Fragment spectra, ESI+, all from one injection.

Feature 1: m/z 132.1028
(86.0972, 7895) [C5H12N+ (CH2O2 lost)]
(87.0997, 232)
(90.0562, 398) [C3H8NO2+ (C3H6 lost)]
(132.1026, 9999) [C6H14NO2+ precursor]
Result: C6H14NO2+; most likely C6H13NO2 as [M+H]+. No structure assigned. Likely class: Carboxylic acids and derivatives. (p = 0.99). RT 0.3 min.
Ranked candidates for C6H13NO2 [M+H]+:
2-(propylamino)propanoic acid, CCCNC(C)C(=O)O: 0.10
Leucine, CC(C)CC(N)C(=O)O: 0.09
other: 0.81

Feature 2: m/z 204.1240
(85.0291, 2712) [C4H5O2+]
(113.0217, 413)
(144.1020, 194) [C7H14NO2+ (C2H4O2 lost)]
(145.0496, 1155) [C6H9O4+ (C3H9N lost)]
(204.1236, 9999) [C9H18NO4+ precursor]
Result: The ion is C9H18NO4+. (p = 1.00). RT 0.3 min.

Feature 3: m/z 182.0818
(115.9760, 394)
(118.0534, 289)
(119.0138, 341)
(119.0486, 919)
(123.0455, 2346) [C7H7O2+ (C2H5NO lost)]
(136.0760, 9999) [C8H10NO+ (CH2O2 lost)]
(137.0810, 945)
(147.0441, 2058) [C9H7O2+ (H2O + NH3 lost)]
(159.9478, 324)
(159.9697, 455)
(163.0369, 280)
(165.0559, 8749) [C9H9O3+ (NH3 lost)]
(166.0566, 464)
(182.0821, 9682) [C9H12NO3+ precursor]
Result: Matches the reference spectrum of Tyrosine. Formula C9H11NO3, ion [M+H]+, structure c1(O)ccc(CC(N)C(=O)O)cc1. RT 0.4 min.

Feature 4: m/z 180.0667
(77.0384, 1038) [C6H5+]
(102.9721, 846)
(105.0339, 9999) [C7H5O+ (C2H5NO2 lost)]
(106.0425, 1000) [C7H6O+•]
(109.9700, 1077)
(116.0709, 1269)
(120.0828, 1654)
(123.9901, 1192)
(139.9645, 1346)
(165.0887, 1153)
(180.0659, 846) [C9H10NO3+ precursor]
Result: The ion is C9H10NO3+. (p = 1.00). RT 3.0 min.

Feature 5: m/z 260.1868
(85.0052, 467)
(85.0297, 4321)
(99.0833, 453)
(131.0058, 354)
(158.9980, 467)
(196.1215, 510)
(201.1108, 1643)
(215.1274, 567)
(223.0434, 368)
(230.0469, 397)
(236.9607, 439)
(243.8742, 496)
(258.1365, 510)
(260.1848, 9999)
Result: No confident match or formula. RT 3.8 min.

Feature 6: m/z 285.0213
(92.0507, 1515) [C6H6N+]
(108.0447, 1941) [C6H6NO+]
(130.0158, 577)
(156.0125, 9999) [C6H6NO2S+]
(157.0139, 701)
(158.0075, 261)
(285.0212, 7865) [C10H10ClN4O2S+ precursor]
Result: [M+H]+ of C10H9ClN4O2S: Sulfachloropyridazine, Nc1ccc(S(=O)(=O)Nc2ccc(Cl)nn2)cc1, or an isomer much like it. (p = 0.95). RT 4.0 min.
Ranked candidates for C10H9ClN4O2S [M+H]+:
Sulfachloropyridazine, Nc1ccc(S(=O)(=O)Nc2ccc(Cl)nn2)cc1: 0.46
Sulfaclozine, Nc1ccc(S(=O)(=O)Nc2cncc(Cl)n2)cc1: 0.04
other: 0.50

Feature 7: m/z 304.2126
(83.0859, 209) [C6H11+]
(85.0295, 1857) [C4H5O2+]
(85.0576, 156)
(86.9729, 152)
(125.0980, 307)
(145.0495, 1028) [C6H9O4+]
(186.0912, 172)
(218.9811, 156)
(227.1287, 299) [C12H19O4+ (C3H11NO lost)]
(245.1404, 275) [C12H21O5+ (C3H9N lost)]
(274.1082, 201)
(277.0220, 148)
(297.1246, 172)
(304.2130, 9999) [C15H30NO5+ precursor]
Result: The ion is C15H30NO5+. (p = 0.96). RT 4.1 min.

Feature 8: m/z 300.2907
(82.9467, 683)
(83.0860, 873) [C6H11+]
(109.1045, 512)
(149.1325, 759) [C11H17+]
(175.0581, 531)
(184.0823, 588)
(256.0381, 588)
(264.2697, 5292) [C18H34N+ (2 H2O lost)]
(265.2699, 797)
(277.1366, 664)
(281.1716, 721)
(282.2792, 4477) [C18H36NO+ (H2O lost)]
(298.6872, 664)
(300.2901, 9999) [C18H38NO2+ precursor]
Result: The ion is C18H38NO2+. (p = 1.00). RT 6.0 min.

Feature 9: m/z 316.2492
(81.0644, 54)
(85.0292, 2041) [C4H5O2+]
(129.0738, 59)
(144.1015, 72)
(149.0599, 148) [C9H9O2+]
(155.1425, 137)
(242.1407, 81)
(257.1774, 637)
(258.1790, 59)
(271.2125, 54)
(316.2501, 9999) [C17H34NO4+ precursor]
Result: acylcarnitine; CAR 10:0; C17H33NO4; [M+H]+. RT 6.1 min.

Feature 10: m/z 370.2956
(85.0292, 1709) [C4H5O2+]
(97.1026, 58)
(121.1049, 117)
(135.1219, 51)
(144.1038, 111)
(191.1784, 60)
(209.1888, 71)
(269.2563, 52)
(311.2217, 637) [C18H31O4+ (C3H9N lost)]
(312.2342, 102)
(370.2959, 9999) [C21H40NO4+ precursor]
Result: acylcarnitine; CAR 14:1; C21H39NO4; [M+H]+. Double-bond position and branching are not determined. RT 7.3 min.

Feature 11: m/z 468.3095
(86.0971, 246)
(104.1075, 3772) [C5H14NO+]
(125.0019, 554)
(184.0747, 9750) [C5H15NO4P+]
(285.2408, 759)
(286.2458, 210)
(450.2896, 513)
(465.3410, 220)
(468.3073, 9999) [C22H47NO7P+ precursor]
Result: [M+H]+ of LPC 14:0, C22H46NO7P (rule-based lipid annotation). RT 7.4 min.

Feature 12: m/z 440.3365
(85.0290, 1137) [C4H5O2+]
(103.0393, 386) [C4H7O3+]
(144.1012, 758)
(145.1050, 293)
(273.8178, 243)
(279.1578, 372)
(283.9739, 250)
(312.9033, 272)
(319.9773, 279)
(366.9145, 250)
(368.9791, 265)
(438.1949, 2053)
(438.3166, 408)
(440.3381, 9999) [C25H46NO5+ precursor]
Result: acylcarnitine; CAR 18:2;O; C25H45NO5; [M+H]+. Only the carbons, unsaturation and extra oxygens of the chain are known. RT 7.5 min.

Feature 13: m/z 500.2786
(79.0533, 1196)
(97.0680, 1268)
(198.0540, 1196) [C5H13NO5P+]
(265.0352, 981)
(312.2585, 1411)
(326.8981, 885)
(329.2643, 1268)
(359.2573, 4426)
(360.2605, 1794)
(480.2354, 1077)
(482.2622, 1889)
(497.2699, 1291)
(498.2588, 1220)
(500.2806, 9999) [C25H43NO7P+ precursor]
Result: Level 3: LPE 20:5 | C25H42NO7P | [M+H]+. RT 7.6 min.

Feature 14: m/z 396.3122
(83.0868, 74) [C6H11+]
(85.0290, 1319) [C4H5O2+]
(144.0991, 163)
(149.1334, 64) [C11H17+]
(157.0497, 82) [C7H9O4+]
(217.1960, 75) [C16H25+]
(235.2054, 67)
(337.2396, 97) [C20H33O4+ (C3H9N lost)]
(396.3123, 9999) [C23H42NO4+ precursor]
Result: The ion is C23H42NO4+. (p = 1.00). RT 7.6 min.

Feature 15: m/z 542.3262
(86.0979, 350)
(104.1072, 2502) [C5H14NO+]
(124.9989, 1337)
(175.9887, 209)
(184.0741, 8857) [C5H15NO4P+]
(185.0760, 564)
(359.2547, 209)
(481.2311, 256)
(498.4950, 444)
(507.4977, 590)
(524.3134, 554) [C28H47NO6P+ (H2O lost)]
(525.3269, 402)
(540.3113, 601)
(542.3251, 9999) [C28H49NO7P+ precursor]
Result: Fragments are those of a lysophosphatidylcholine. Mass fits LPC 20:5, C28H48NO7P, as [M+H]+. RT 7.6 min.

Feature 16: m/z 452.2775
(198.0640, 446)
(216.0592, 651)
(276.8993, 519)
(278.7900, 531)
(280.2617, 784)
(281.2693, 543)
(306.9709, 422)
(311.2603, 9999) [C19H35O3+]
(312.2622, 1833)
(371.9660, 422)
(391.2230, 820)
(392.2220, 458) [C18H35NO6P+ (C3H8O lost)]
(434.2673, 2859) [C21H41NO6P+ (H2O lost)]
(452.2766, 8915) [C21H43NO7P+ precursor]
Result: Level 3: LPE 16:1 | C21H42NO7P | [M+H]+. The chain is known only by its carbons and double bonds. RT 7.6 min.

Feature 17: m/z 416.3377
(85.0291, 2527) [C4H5O2+]
(133.0648, 229) [C9H9O+]
(135.0800, 165)
(135.1174, 161) [C10H15+]
(144.1029, 383) [C7H14NO2+]
(145.0495, 597) [C6H9O4+]
(145.0997, 255)
(194.8416, 131)
(339.2525, 511)
(357.9902, 173)
(397.3145, 146)
(401.9362, 150)
(414.3238, 146)
(416.3372, 9999) [C23H46NO5+ precursor]
Result: Level 3: CAR 16:0;O | C23H45NO5 | [M+H]+. Only the carbons, unsaturation and extra oxygens of the chain are known. RT 7.7 min.

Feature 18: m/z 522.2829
(97.1002, 357)
(104.1071, 381)
(109.0993, 388)
(184.0740, 412) [C5H15NO4P+]
(185.0763, 350)
(260.0515, 489)
(263.2332, 474)
(315.0926, 311)
(337.2742, 9999) [C21H37O3+]
(338.2798, 1189)
(339.2738, 420)
(350.2683, 552)
(498.5062, 590)
(522.2852, 1127) [C24H45NO9P+ precursor]
Result: The ion is C24H45NO9P+. Likely class: Glycerophospholipids. (p = 0.98). RT 7.7 min.

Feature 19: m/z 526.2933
(79.0539, 630) [C6H7+]
(93.0709, 432) [C7H9+]
(95.0876, 383)
(119.0840, 337)
(120.9701, 305)
(131.0829, 288)
(135.1178, 268)
(161.1350, 350)
(186.0801, 449)
(354.2811, 753) [C24H36NO+]
(385.2738, 9999)
(386.2759, 2610)
(524.2693, 436)
(526.2926, 1874) [C27H45NO7P+ precursor]
Result: Fragments are those of a lysophosphatidylethanolamine. Mass fits LPE 22:6, C27H44NO7P, as [M+H]+. The chain is known only by its carbons and double bonds. RT 7.8 min.

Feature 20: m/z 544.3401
(86.0974, 218)
(125.0001, 509) [C2H6O4P+]
(184.0740, 9999) [C5H15NO4P+]
(185.0767, 621)
(361.2752, 394)
(544.3401, 7304) [C28H51NO7P+ precursor]
Result: C28H51NO7P+; most likely C28H50NO7P as [M+H]+. No structure assigned. Likely class: Glycerophospholipids. (p = 0.97). RT 7.9 min.

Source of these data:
Organism or sample type: Mus musculus
MS platform: maXis
Sample metadata: material: placenta; treatment: saline, no Streptococcus
Project: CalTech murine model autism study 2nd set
